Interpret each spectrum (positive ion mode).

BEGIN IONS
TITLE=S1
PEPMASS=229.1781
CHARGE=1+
215.1622 999 C12H23O3+ (CH2 lost)
151.1468 491 C11H19+ (C2H6O3 lost)
161.1310 310 C12H17+ (CH8O3 lost)
121.1002 178 C9H13+ (C4H12O3 lost)
133.1000 101 C10H13+ (C3H12O3 lost)
169.1572 96 C11H21O+ (C2H4O2 lost)
197.1518 57 C12H21O2+ (CH4O lost)
135.1156 47 C10H15+ (C3H10O3 lost)
179.1415 43 C12H19O+ (CH6O2 lost)
211.1101 34
183.1153 31
201.1257 28
169.0997 25
147.1154 22
END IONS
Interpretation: C13H25O3+; most likely C13H24O3 as [M+H]+. No structure assigned. Confidence 0.96. RT = 8.9 min

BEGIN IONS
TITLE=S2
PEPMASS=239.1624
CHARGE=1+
165.1259 999 C11H17O+ (C3H6O2 lost)
221.1516 979 C14H21O2+ (H2O lost)
239.1620 618 precursor
207.1361 384 C13H19O2+ (CH4O lost)
179.1414 255 C12H19O+ (C2H4O2 lost)
123.0794 244 C8H11O+ (C6H12O2 lost)
161.1310 174 C12H17+ (C2H6O3 lost)
147.1155 142 C11H15+ (C3H8O3 lost)
175.1466 126 C13H19+ (CH2O2 + H2O lost)
193.1570 121 C13H21O+ (CH2O2 lost)
137.0949 117 C9H13O+ (C5H10O2 lost)
133.1000 116 C10H13+ (C4H10O3 lost)
135.1156 77 C10H15+ (C4H8O3 lost)
189.1257 74 C13H17O+ (CH6O2 lost)
END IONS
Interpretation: Composition C14H23O3+; not identified further. Confidence 1.00. RT = 8.7 min

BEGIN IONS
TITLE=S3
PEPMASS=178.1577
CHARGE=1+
178.1574 999 precursor
133.1000 169 C10H13+ (C2H7N lost)
162.1263 147 C11H16N+ (CH4 lost)
176.1419 82
120.0798 24 C8H10N+ (C4H10 lost)
137.0778 21
134.0952 16 C9H12N+ (C3H8 lost)
136.1108 15 C9H14N+ (C3H6 lost)
149.1185 12
148.1109 8 C10H14N+ (C2H6 lost)
136.0744 7
163.1339 6
END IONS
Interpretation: C12H20N+; most likely C12H19N as [M+H]+. No structure assigned. Class: Benzene and substituted derivatives. Confidence 0.98. RT = 8.4 min.
Ranked candidates for C12H19N [M+H]+: 2,6-Diisopropylaniline, CC(C)c1cccc(C(C)C)c1N: 31% | not listed: 69%

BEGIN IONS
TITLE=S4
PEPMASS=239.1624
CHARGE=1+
239.1621 999 precursor
207.1362 539 C13H19O2+ (CH4O lost)
123.0794 533 C8H11O+ (C6H12O2 lost)
221.1516 488 C14H21O2+ (H2O lost)
161.1311 472 C12H17+ (C2H6O3 lost)
179.1415 406 C12H19O+ (C2H4O2 lost)
133.1000 278 C10H13+ (C4H10O3 lost)
179.1051 251 C11H15O2+ (C3H8O lost)
211.1675 223 C13H23O2+ (CO lost)
147.1156 199 C11H15+ (C3H8O3 lost)
189.1257 192 C13H17O+ (CH6O2 lost)
165.1260 171 C11H17O+ (C3H6O2 lost)
137.0949 167 C9H13O+ (C5H10O2 lost)
175.1467 163 C13H19+ (CH2O2 + H2O lost)
END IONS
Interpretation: Composition C14H23O3+; not identified further. Confidence 1.00. RT = 8.4 min

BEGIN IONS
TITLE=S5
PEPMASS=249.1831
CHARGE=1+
249.1825 999 precursor
191.1413 910 C13H19O+ (C3H6O lost)
231.1722 644 C16H23O+ (H2O lost)
173.1309 551 C13H17+ (C3H8O2 lost)
189.1620 534 C14H21+ (C2H4O2 lost)
133.1000 457 C10H13+ (C6H12O2 lost)
189.1256 417 C13H17O+ (C3H8O lost)
147.1155 389 C11H15+ (C5H10O2 lost)
207.1725 342 C14H23O+ (C2H2O lost)
217.1204 316
175.1103 313 C12H15O+ (C4H10O lost)
205.1568 285 C14H21O+ (C2H4O lost)
147.0791 284 C10H11O+ (C6H14O lost)
161.1309 250 C12H17+ (C4H8O2 lost)
END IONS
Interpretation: Composition C16H25O2+; not identified further. Confidence 1.00. RT = 8.6 min

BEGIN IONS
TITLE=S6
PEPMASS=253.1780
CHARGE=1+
179.1050 999 C11H15O2+ (C4H10O lost)
137.0585 286 C8H9O2+ (C7H16O lost)
221.1517 274 C14H21O2+ (CH4O lost)
253.1775 260 precursor
137.0949 160 C9H13O+ (C6H12O2 lost)
175.1465 113 C13H19+ (C2H6O3 lost)
133.1001 88 C10H13+ (C5H12O3 lost)
193.1568 88 C13H21O+ (C2H4O2 lost)
221.1154 86
203.1412 84 C14H19O+ (CH6O2 lost)
123.0794 75 C8H11O+ (C7H14O2 lost)
235.1673 59 C15H23O2+ (H2O lost)
161.1311 51 C12H17+ (C3H8O3 lost)
185.1308 50 C14H17+ (CH8O3 lost)
END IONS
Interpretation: Composition C15H25O3+; not identified further. Confidence 1.00. RT = 8.5 min

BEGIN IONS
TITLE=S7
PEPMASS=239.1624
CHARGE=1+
161.1310 999 C12H17+ (C2H6O3 lost)
239.1620 778 precursor
197.1518 634 C12H21O2+ (C2H2O lost)
151.1104 415 C10H15O+ (C4H8O2 lost)
221.1516 343 C14H21O2+ (H2O lost)
133.1001 257 C10H13+ (C4H10O3 lost)
179.1414 225 C12H19O+ (C2H4O2 lost)
207.1360 219 C13H19O2+ (CH4O lost)
193.1570 195 C13H21O+ (CH2O2 lost)
123.0794 146 C8H11O+ (C6H12O2 lost)
189.1258 141 C13H17O+ (CH6O2 lost)
211.1673 130 C13H23O2+ (CO lost)
165.1259 119 C11H17O+ (C3H6O2 lost)
147.1156 117 C11H15+ (C3H8O3 lost)
END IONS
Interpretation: Composition C14H23O3+; not identified further. Confidence 1.00. RT = 8.9 min

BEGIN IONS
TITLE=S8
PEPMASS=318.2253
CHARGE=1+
223.1672 999 C14H23O2+ (C2H9NO3 lost)
191.1413 938 C13H19O+ (C3H13NO4 lost)
173.1309 837 C13H17+ (C3H15NO5 lost)
269.1724 157 C15H25O4+ (CH7NO lost)
237.1464 138 C14H21O3+ (C2H11NO2 lost)
219.1359 121 C14H19O2+ (C2H13NO3 lost)
149.1311 109 C11H17+ (C5H15NO5 lost)
193.1569 94 C13H21O+ (C3H11NO4 lost)
125.0586 88 C7H9O2+ (C9H23NO3 lost)
251.1618 83 C15H23O3+ (CH9NO2 lost)
131.0844 81 C10H11+ (C6H21NO5 lost)
175.1465 77 C13H19+ (C3H13NO5 lost)
147.1156 73 C11H15+ (C5H17NO5 lost)
163.1469 69 C12H19+ (C4H13NO5 lost)
END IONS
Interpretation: Composition C16H32NO5+; not identified further. Confidence 1.00. RT = 8.6 min

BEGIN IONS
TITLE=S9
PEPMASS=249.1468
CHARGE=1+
249.1461 999 precursor
189.1258 327 C13H17O+ (C2H4O2 lost)
217.1205 289 C14H17O2+ (CH4O lost)
171.1154 265 C13H15+ (C2H6O3 lost)
231.1360 204 C15H19O2+ (H2O lost)
189.0896 196 C12H13O2+ (C3H8O lost)
133.1000 195 C10H13+ (C5H8O3 lost)
147.0793 178 C10H11O+ (C5H10O2 lost)
147.1155 170 C11H15+ (C4H6O3 lost)
175.1103 162 C12H15O+ (C3H6O2 lost)
203.1414 161 C14H19O+ (CH2O2 lost)
161.1312 160 C12H17+ (C3H4O3 lost)
161.0948 149 C11H13O+ (C4H8O2 lost)
175.0739 138 C11H11O2+ (C4H10O lost)
END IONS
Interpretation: Composition C15H21O3+; not identified further. Confidence 1.00. RT = 8.4 min

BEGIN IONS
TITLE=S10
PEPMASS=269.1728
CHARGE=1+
195.1361 999 C12H19O2+ (C3H6O2 lost)
149.1312 145 C11H17+ (C4H8O4 lost)
151.1468 139 C11H19+ (C4H6O4 lost)
269.1724 130 precursor
167.1416 116 C11H19O+ (C4H6O3 lost)
193.1570 95 C13H21O+ (C2H4O3 lost)
191.1413 92 C13H19O+ (C2H6O3 lost)
135.0793 72 C9H11O+ (C6H14O3 lost)
137.0949 61 C9H13O+ (C6H12O3 lost)
237.1464 56 C14H21O3+ (CH4O lost)
139.0742 48 C8H11O2+ (C7H14O2 lost)
175.1466 45 C13H19+ (C2H6O4 lost)
153.0897 33
125.0950 31
END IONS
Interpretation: Composition C15H25O4+; not identified further. May be an in-source fragment. Confidence 1.00. RT = 8.8 min

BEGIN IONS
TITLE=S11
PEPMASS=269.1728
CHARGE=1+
195.1362 999 C12H19O2+ (C3H6O2 lost)
167.1416 448 C11H19O+ (C4H6O3 lost)
149.1312 354 C11H17+ (C4H8O4 lost)
237.1465 336 C14H21O3+ (CH4O lost)
255.1568 319 C14H23O4+ (CH2 lost)
269.1722 307 precursor
209.1517 253 C13H21O2+ (C2H4O2 lost)
191.1412 235 C13H19O+ (C2H6O3 lost)
151.1468 227 C11H19+ (C4H6O4 lost)
135.1157 226 C10H15+ (C5H10O4 lost)
139.0742 226 C8H11O2+ (C7H14O2 lost)
135.0793 199 C9H11O+ (C6H14O3 lost)
121.1002 163 C9H13+ (C6H12O4 lost)
219.1362 163 C14H19O2+ (CH6O2 lost)
END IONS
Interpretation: Composition C15H25O4+; not identified further. May be an in-source fragment. Confidence 1.00. RT = 8.9 min

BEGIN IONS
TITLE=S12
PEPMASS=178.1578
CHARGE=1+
178.1574 999 precursor
133.1001 162 C10H13+ (C2H7N lost)
162.1263 144 C11H16N+ (CH4 lost)
176.1419 82
120.0798 27 C8H10N+ (C4H10 lost)
137.0778 20
136.1109 20 C9H14N+ (C3H6 lost)
134.0953 19 C9H12N+ (C3H8 lost)
149.1187 14
148.1109 10 C10H14N+ (C2H6 lost)
136.0745 8
163.1338 8
END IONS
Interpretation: C12H20N+; most likely C12H19N as [M+H]+. No structure assigned. Class: Benzene and substituted derivatives. Confidence 0.98. RT = 8.5 min.
Ranked candidates for C12H19N [M+H]+: 2,6-Diisopropylaniline, CC(C)c1cccc(C(C)C)c1N: 31% | not listed: 69%

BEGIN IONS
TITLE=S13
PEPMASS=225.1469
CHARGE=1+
161.1310 999 C12H17+ (CH2O2 + H2O lost)
147.1156 552 C11H15+ (C2H6O3 lost)
179.1414 552 C12H19O+ (CH2O2 lost)
207.1360 501 C13H19O2+ (H2O lost)
189.1256 466 C13H17O+ (2 H2O lost)
133.1000 450 C10H13+ (C3H8O3 lost)
225.1464 423 precursor
171.1152 404 C13H15+ (3 H2O lost)
123.0793 395 C8H11O+ (C5H10O2 lost)
149.1312 341 C11H17+ (C2H4O3 lost)
165.1259 319 C11H17O+ (C2H4O2 lost)
137.0949 264 C9H13O+ (C4H8O2 lost)
151.1102 260 C10H15O+ (C3H6O2 lost)
193.1202 225 C12H17O2+ (CH4O lost)
END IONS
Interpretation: Composition C13H21O3+; not identified further. Confidence 1.00. RT = 8.5 min

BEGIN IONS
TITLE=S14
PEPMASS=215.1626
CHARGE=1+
215.1621 999 precursor
161.1310 716 C12H17+ (3 H2O lost)
151.1467 656 C11H19+ (CH2O2 + H2O lost)
169.1571 255 C11H21O+ (CH2O2 lost)
133.1000 212 C10H13+ (C2H10O3 lost)
155.1416 205 C10H19O+ (C2H4O2 lost)
179.1415 184 C12H19O+ (2 H2O lost)
121.1002 125 C9H13+ (C3H10O3 lost)
197.1516 102 C12H21O2+ (H2O lost)
135.1157 84 C10H15+ (C2H8O3 lost)
137.1313 83 C10H17+ (C2H6O3 lost)
173.0948 75
159.1153 66
123.0795 61
END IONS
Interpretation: Composition C12H23O3+; not identified further. Confidence 1.00. RT = 9.0 min

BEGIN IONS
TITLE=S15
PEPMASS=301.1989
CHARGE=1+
173.1309 999 C13H17+ (C3H12O5 lost)
191.1413 847 C13H19O+ (C3H10O4 lost)
223.1672 505 C14H23O2+ (C2H6O3 lost)
149.1312 213 C11H17+ (C5H12O5 lost)
131.0845 163 C10H11+ (C6H18O5 lost)
147.1155 129 C11H15+ (C5H14O5 lost)
219.1362 114 C14H19O2+ (C2H10O3 lost)
237.1465 113 C14H21O3+ (C2H8O2 lost)
139.0742 106 C8H11O2+ (C8H18O3 lost)
163.1468 103 C12H19+ (C4H10O5 lost)
125.0587 101 C7H9O2+ (C9H20O3 lost)
241.1200 101
283.1668 100
201.1255 88 C14H17O+ (C2H12O4 lost)
END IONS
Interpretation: C16H29O5+; most likely C16H28O5 as [M+H]+. No structure assigned. Confidence 0.92. RT = 8.6 min

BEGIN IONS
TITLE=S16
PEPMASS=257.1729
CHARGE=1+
243.1570 999 C13H23O4+ (CH2 lost)
161.1311 690 C12H17+ (C2H8O4 lost)
179.1415 426 C12H19O+ (C2H6O3 lost)
189.1258 332 C13H17O+ (CH8O3 lost)
207.1362 259 C13H19O2+ (CH6O2 lost)
171.1154 204 C13H15+ (CH10O4 lost)
147.1156 100 C11H15+ (C3H10O4 lost)
225.1466 82 C13H21O3+ (CH4O lost)
123.0795 37
145.1000 31
129.0688 30
143.0844 30
239.1622 29
197.1519 24
END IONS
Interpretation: Composition C14H25O4+; not identified further. Confidence 1.00. RT = 8.5 min

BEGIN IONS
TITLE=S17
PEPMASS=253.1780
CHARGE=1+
221.1516 999 C14H21O2+ (CH4O lost)
253.1775 847 precursor
175.1466 523 C13H19+ (C2H6O3 lost)
137.0949 347 C9H13O+ (C6H12O2 lost)
133.1000 338 C10H13+ (C5H12O3 lost)
193.1569 337 C13H21O+ (C2H4O2 lost)
235.1671 326 C15H23O2+ (H2O lost)
179.1415 311 C12H19O+ (C3H6O2 lost)
225.1828 276
203.1412 226 C14H19O+ (CH6O2 lost)
161.1311 186 C12H17+ (C3H8O3 lost)
147.1155 167 C11H15+ (C4H10O3 lost)
165.0896 162 C10H13O2+ (C5H12O lost)
151.1105 162 C10H15O+ (C5H10O2 lost)
END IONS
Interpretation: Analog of Methyl jasmonate (CCC=CCC1C(=O)CCC1CC(=O)OC); mass difference +28.0313, +C2H4. Likely C15H24O3, observed as [M+H]+. Treat the relationship as a lead only. RT = 8.9 min

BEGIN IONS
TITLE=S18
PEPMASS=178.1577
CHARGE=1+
178.1574 999 precursor
133.1000 160 C10H13+ (C2H7N lost)
162.1262 140 C11H16N+ (CH4 lost)
176.1418 77
120.0798 25 C8H10N+ (C4H10 lost)
134.0952 21 C9H12N+ (C3H8 lost)
137.0778 20
136.1109 19 C9H14N+ (C3H6 lost)
149.1185 14
163.1340 9
148.1107 8 C10H14N+ (C2H6 lost)
136.0745 8
END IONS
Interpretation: C12H20N+; most likely C12H19N as [M+H]+. No structure assigned. Class: Benzene and substituted derivatives. Confidence 0.98. RT = 8.8 min.
Ranked candidates for C12H19N [M+H]+: 2,6-Diisopropylaniline, CC(C)c1cccc(C(C)C)c1N: 31% | not listed: 69%

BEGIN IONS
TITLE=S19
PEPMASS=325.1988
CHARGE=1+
167.0687 999 C9H11O3+ (C9H18O2 lost)
269.1359 908 C14H21O5+ (C4H8 lost)
153.0532 622 C8H9O3+ (C10H20O2 lost)
325.1965 561 precursor
223.1309 436 C13H19O3+ (C5H10O2 lost)
275.1617 376 C17H23O3+ (CH6O2 lost)
279.1930 359 C17H27O3+ (CH2O2 lost)
237.1101 322 C13H17O4+ (C5H12O lost)
165.0895 320 C10H13O2+ (C8H16O3 lost)
193.0841 281 C11H13O3+ (C7H16O2 lost)
135.0429 276 C8H7O2+ (C10H22O3 lost)
195.1361 262 C12H19O2+ (C6H10O3 lost)
183.0635 258 C9H11O4+ (C9H18O lost)
239.1256 256 C13H19O4+ (C5H10O lost)
END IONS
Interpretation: Composition C18H29O5+; not identified further. Confidence 0.99. RT = 8.8 min

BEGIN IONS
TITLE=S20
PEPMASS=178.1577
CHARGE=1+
178.1573 999 precursor
133.1000 162 C10H13+ (C2H7N lost)
162.1262 142 C11H16N+ (CH4 lost)
176.1418 83
120.0797 27 C8H10N+ (C4H10 lost)
137.0778 23
134.0952 20 C9H12N+ (C3H8 lost)
136.1109 20 C9H14N+ (C3H6 lost)
149.1186 14
148.1109 9 C10H14N+ (C2H6 lost)
163.1339 8
136.0744 6
160.1106 6
END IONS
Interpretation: C12H20N+; most likely C12H19N as [M+H]+. No structure assigned. Class: Benzene and substituted derivatives. Confidence 0.98. RT = 8.7 min.
Ranked candidates for C12H19N [M+H]+: 2,6-Diisopropylaniline, CC(C)c1cccc(C(C)C)c1N: 31% | not listed: 69%

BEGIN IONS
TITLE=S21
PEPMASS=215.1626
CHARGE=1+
215.1622 999 precursor
151.1468 697 C11H19+ (CH2O2 + H2O lost)
161.1311 420 C12H17+ (3 H2O lost)
121.1002 370 C9H13+ (C3H10O3 lost)
133.1000 138 C10H13+ (C2H10O3 lost)
169.1573 122 C11H21O+ (CH2O2 lost)
197.1518 101 C12H21O2+ (H2O lost)
135.1157 74 C10H15+ (C2H8O3 lost)
179.1415 45 C12H19O+ (2 H2O lost)
187.1100 30
137.1314 29 C10H17+ (C2H6O3 lost)
169.0997 23
137.0949 23
159.1152 23
END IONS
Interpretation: Composition C12H23O3+; not identified further. Confidence 1.00. RT = 8.9 min

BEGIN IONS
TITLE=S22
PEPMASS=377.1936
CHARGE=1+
377.1916 999 precursor
299.1615 250 C19H23O3+ (C2H6O3 lost)
345.1664 241 C20H25O5+ (CH4O lost)
359.1820 225 C21H27O5+ (H2O lost)
317.1713 189 C19H25O4+ (C2H4O2 lost)
327.1561 185 C20H23O4+ (CH6O2 lost)
257.1514 155 C17H21O2+ (C4H8O4 lost)
285.1461 146 C18H21O3+ (C3H8O3 lost)
243.1569 144 C13H23O4+ (C8H6O2 lost)
271.1671 141 C18H23O2+ (C3H6O4 lost)
267.1357 140 C18H19O2+ (C3H10O4 lost)
281.1515 135 C19H21O2+ (C2H8O4 lost)
331.1866 132 C20H27O4+ (CH2O2 lost)
239.1409 131 C17H19O+ (C4H10O5 lost)
END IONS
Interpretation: C21H29O6+; most likely C21H28O6 as [M+H]+. No structure assigned. Confidence 0.87. RT = 8.4 min

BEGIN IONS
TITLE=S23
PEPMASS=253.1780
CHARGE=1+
253.1774 999 precursor
175.1465 400 C13H19+ (C2H6O3 lost)
221.1517 387 C14H21O2+ (CH4O lost)
133.1000 264 C10H13+ (C5H12O3 lost)
203.1413 212 C14H19O+ (CH6O2 lost)
235.1673 198 C15H23O2+ (H2O lost)
193.1568 192 C13H21O+ (C2H4O2 lost)
137.0948 166 C9H13O+ (C6H12O2 lost)
225.1827 162 C14H25O2+ (CO lost)
179.1050 159 C11H15O2+ (C4H10O lost)
161.1310 149 C12H17+ (C3H8O3 lost)
123.0793 145 C8H11O+ (C7H14O2 lost)
147.1154 139 C11H15+ (C4H10O3 lost)
135.1157 133 C10H15+ (C5H10O3 lost)
END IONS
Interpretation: Composition C15H25O3+; not identified further. Confidence 1.00. RT = 8.6 min

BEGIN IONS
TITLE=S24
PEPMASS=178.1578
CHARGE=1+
178.1574 999 precursor
133.1000 159 C10H13+ (C2H7N lost)
162.1263 142 C11H16N+ (CH4 lost)
176.1418 80
120.0798 26 C8H10N+ (C4H10 lost)
137.0778 20
136.1109 19 C9H14N+ (C3H6 lost)
134.0952 19 C9H12N+ (C3H8 lost)
149.1187 14
148.1108 8 C10H14N+ (C2H6 lost)
163.1340 8
136.0743 6
160.1107 6
END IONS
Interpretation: C12H20N+; most likely C12H19N as [M+H]+. No structure assigned. Class: Benzene and substituted derivatives. Confidence 0.98. RT = 8.6 min.
Ranked candidates for C12H19N [M+H]+: 2,6-Diisopropylaniline, CC(C)c1cccc(C(C)C)c1N: 31% | not listed: 69%

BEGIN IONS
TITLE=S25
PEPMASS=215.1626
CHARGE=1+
137.1313 999 C10H17+ (C2H6O3 lost)
147.1155 847 C11H15+ (CH8O3 lost)
201.1467 843 C11H21O3+ (CH2 lost)
165.1259 325 C11H17O+ (CH6O2 lost)
183.1363 238 C11H19O2+ (CH4O lost)
155.1417 225 C10H19O+ (C2H4O2 lost)
197.0943 159
123.1158 152 C9H15+ (C3H8O3 lost)
169.0996 113
187.1103 98
121.1002 98 C9H13+ (C3H10O3 lost)
133.1000 68 C10H13+ (C2H10O3 lost)
137.0950 58 C9H13O+ (C3H10O2 lost)
159.1155 57
END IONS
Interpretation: C12H23O3+; most likely C12H22O3 as [M+H]+. No structure assigned. Confidence 0.98. RT = 8.4 min

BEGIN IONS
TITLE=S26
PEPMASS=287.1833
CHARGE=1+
241.1413 999 C13H21O4+ (C2H6O lost)
153.1260 613 C10H17O+ (C5H10O4 lost)
205.1205 452 C13H17O2+ (C2H10O3 lost)
223.1309 342 C13H19O3+ (C2H8O2 lost)
177.1258 290 C12H17O+ (C3H10O4 lost)
187.1100 158 C13H15O+ (C2H12O4 lost)
159.1154 125 C12H15+ (C3H12O5 lost)
135.1157 110 C10H15+ (C5H12O5 lost)
195.1361 107 C12H19O2+ (C3H8O3 lost)
163.1103 102
145.1000 88 C11H13+ (C4H14O5 lost)
269.1514 77
269.2646 76
169.0997 75 C13H13+ (C2H14O5 lost)
END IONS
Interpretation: C15H27O5+; most likely C15H26O5 as [M+H]+. No structure assigned. Confidence 0.97. RT = 8.4 min

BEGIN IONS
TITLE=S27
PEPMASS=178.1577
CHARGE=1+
178.1574 999 precursor
133.1001 155 C10H13+ (C2H7N lost)
162.1263 141 C11H16N+ (CH4 lost)
176.1419 81
120.0799 24 C8H10N+ (C4H10 lost)
137.0779 22
136.1109 19 C9H14N+ (C3H6 lost)
134.0953 18 C9H12N+ (C3H8 lost)
149.1187 17 C10H15N+•
163.1339 9
148.1109 8 C10H14N+ (C2H6 lost)
136.0745 7
160.1108 5
END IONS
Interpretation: C12H20N+; most likely C12H19N as [M+H]+. No structure assigned. Class: Benzene and substituted derivatives. Confidence 0.98. RT = 8.9 min.
Ranked candidates for C12H19N [M+H]+: 2,6-Diisopropylaniline, CC(C)c1cccc(C(C)C)c1N: 31% | not listed: 69%

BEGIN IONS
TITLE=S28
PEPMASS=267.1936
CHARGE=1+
267.1930 999 precursor
235.1672 463 C15H23O2+ (CH4O lost)
207.0999 358
133.1000 341 C10H13+ (C6H14O3 lost)
235.1307 327
137.0949 291 C9H13O+ (C7H14O2 lost)
189.1620 281 C14H21+ (C2H6O3 lost)
147.1156 240 C11H15+ (C5H12O3 lost)
121.1002 239 C9H13+ (C7H14O3 lost)
249.1826 233 C16H25O2+ (H2O lost)
123.0794 182 C8H11O+ (C8H16O2 lost)
217.1567 173 C15H21O+ (CH6O2 lost)
189.1256 172 C13H17O+ (C3H10O2 lost)
161.1311 160 C12H17+ (C4H10O3 lost)
END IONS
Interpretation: Composition C16H27O3+; not identified further. Confidence 1.00. RT = 8.9 min

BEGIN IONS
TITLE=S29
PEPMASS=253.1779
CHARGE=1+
221.1516 999 C14H21O2+ (CH4O lost)
253.1775 799 precursor
175.1466 441 C13H19+ (C2H6O3 lost)
203.1412 426 C14H19O+ (CH6O2 lost)
225.1829 373 C14H25O2+ (CO lost)
185.1308 302 C14H17+ (CH8O3 lost)
193.1569 294 C13H21O+ (C2H4O2 lost)
123.0794 232 C8H11O+ (C7H14O2 lost)
239.1620 224 C14H23O3+ (CH2 lost)
133.1001 199 C10H13+ (C5H12O3 lost)
135.1157 170 C10H15+ (C5H10O3 lost)
137.0949 153 C9H13O+ (C6H12O2 lost)
189.1621 143 C14H21+ (CH2O2 + H2O lost)
147.1155 133 C11H15+ (C4H10O3 lost)
END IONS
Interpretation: Composition C15H25O3+; not identified further. Confidence 1.00. RT = 8.7 min

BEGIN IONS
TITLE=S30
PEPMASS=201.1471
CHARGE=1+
137.1313 999 C10H17+ (CH2O2 + H2O lost)
147.1155 788 C11H15+ (3 H2O lost)
201.1466 589 precursor
165.1259 255 C11H17O+ (2 H2O lost)
155.1416 191 C10H19O+ (CH2O2 lost)
183.1364 164 C11H19O2+ (H2O lost)
123.1158 138 C9H15+ (C2H6O3 lost)
121.1001 109 C9H13+ (C2H8O3 lost)
145.0998 72
123.0793 55 C8H11O+ (C3H10O2 lost)
173.0943 49
159.1154 42
186.1024 41
129.0536 37
END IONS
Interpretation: Composition C11H21O3+; not identified further. Confidence 1.00. RT = 8.4 min

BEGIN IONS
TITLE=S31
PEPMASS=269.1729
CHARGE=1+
195.0998 999 C11H15O3+ (C4H10O lost)
228.2666 366
209.1517 351 C13H21O2+ (C2H4O2 lost)
163.1467 288 C12H19+ (C3H6O4 lost)
165.1624 267 C12H21+ (C3H4O4 lost)
269.1723 259 precursor
123.1158 247 C9H15+ (C6H10O4 lost)
167.1052 234 C10H15O2+ (C5H10O2 lost)
139.0742 186 C8H11O2+ (C7H14O2 lost)
121.1002 176 C9H13+ (C6H12O4 lost)
251.1621 173 C15H23O3+ (H2O lost)
191.1412 142 C13H19O+ (C2H6O3 lost)
233.1516 142 C15H21O2+ (2 H2O lost)
205.1570 139 C14H21O+ (CH2O2 + H2O lost)
END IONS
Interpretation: C15H25O4+; most likely C15H24O4 as [M+H]+. No structure assigned. Confidence 0.90. RT = 8.5 min

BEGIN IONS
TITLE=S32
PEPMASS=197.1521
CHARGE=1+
151.1468 999 C11H19+ (CH2O2 lost)
123.0794 517 C8H11O+ (C4H10O lost)
133.1000 508 C10H13+ (C2H8O2 lost)
137.0950 505 C9H13O+ (C3H8O lost)
179.1054 458
121.1003 434 C9H13+ (C3H8O2 lost)
197.1519 422 precursor
161.1311 358 C12H17+ (2 H2O lost)
182.1072 326
179.1413 275 C12H19O+ (H2O lost)
154.9887 240
135.1156 217 C10H15+ (C2H6O2 lost)
137.0585 190
161.0945 178
END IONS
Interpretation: Composition C12H21O2+; not identified further. Confidence 1.00. RT = 8.9 min

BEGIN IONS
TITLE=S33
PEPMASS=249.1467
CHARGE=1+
249.1461 999 precursor
231.1357 740 C15H19O2+ (H2O lost)
189.1255 621 C13H17O+ (C2H4O2 lost)
121.1001 441 C9H13+ (C6H8O3 lost)
147.1156 362 C11H15+ (C4H6O3 lost)
133.1000 344 C10H13+ (C5H8O3 lost)
217.1200 338 C14H17O2+ (CH4O lost)
179.0686 321 C10H11O3+ (C5H10 lost)
161.1311 318 C12H17+ (C3H4O3 lost)
175.1465 295 C13H19+ (C2H2O3 lost)
161.0947 288 C11H13O+ (C4H8O2 lost)
189.0895 278 C12H13O2+ (C3H8O lost)
203.1412 278 C14H19O+ (CH2O2 lost)
171.1154 253 C13H15+ (C2H6O3 lost)
END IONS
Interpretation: C15H21O3+; most likely C15H20O3 as [M+H]+. No structure assigned. Confidence 0.83. RT = 8.8 min.
Ranked candidates for C15H20O3 [M+H]+: Terrecyclic Acid, C=C1C(=O)CC2C3CCC(C(=O)O)C12CC3(C)C: 45% | Eremofortin B, C=C(C)C1CC2(C)C(=CC1=O)C1OC1C(O)C2C: 5% | not listed: 50%

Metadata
Acquired on: Orbitrap Fusion
Preparation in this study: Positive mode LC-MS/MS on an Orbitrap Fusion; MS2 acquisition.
This injection: method: positive mode, MS2, Orbitrap Fusion
Dataset: DOM Interlab-LCMS 2021 - lab20
Tags: Marine DOM, algal extracts, interlab study
